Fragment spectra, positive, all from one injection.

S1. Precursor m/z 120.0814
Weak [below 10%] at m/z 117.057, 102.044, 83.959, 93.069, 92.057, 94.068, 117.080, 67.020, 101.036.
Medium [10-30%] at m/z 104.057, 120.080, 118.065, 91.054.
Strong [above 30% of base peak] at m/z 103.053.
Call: Composition C8H10N+; not identified further. Possibly formed in the source. Elutes at 32 s.
Assigned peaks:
91.054: C7H7+ loss of CH3N
103.053: C8H7+ loss of NH3

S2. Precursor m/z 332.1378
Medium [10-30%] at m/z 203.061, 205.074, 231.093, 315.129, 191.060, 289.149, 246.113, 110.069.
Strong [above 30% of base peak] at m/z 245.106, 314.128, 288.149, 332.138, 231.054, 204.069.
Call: Composition C17H19FN3O3+; not identified further. Likely class: Quinolines and derivatives. Elutes at 185 s.
Assigned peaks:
191.060: C10H8FN2O+ loss of C7H11NO2
231.054: C12H8FN2O2+ loss of C5H11NO
246.113: C14H16NO3+ loss of C3H3FN2
288.149: C16H19FN3O+ loss of CO2
314.128: C17H17FN3O2+ loss of H2O
332.138: C17H19FN3O3+ precursor

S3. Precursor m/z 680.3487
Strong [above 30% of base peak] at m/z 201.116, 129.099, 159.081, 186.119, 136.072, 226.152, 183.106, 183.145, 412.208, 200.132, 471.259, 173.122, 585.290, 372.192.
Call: C39H44F2N7O2+ fits the precursor and fragments; [M+H]+ of C39H43F2N7O2. Structure not assigned. Elutes at 282 s.
Assigned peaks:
200.132: C5H16F2N5O+
585.290: C36H37N6O2+ loss of C3H7F2N

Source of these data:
Sample origin: Homo sapiens
Mass spectrometer: maXis
Method: aqueous extract, maXis
Material: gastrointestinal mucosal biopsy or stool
Study: Human dataset
Keywords: Human, Gastrointestinal tract
Repository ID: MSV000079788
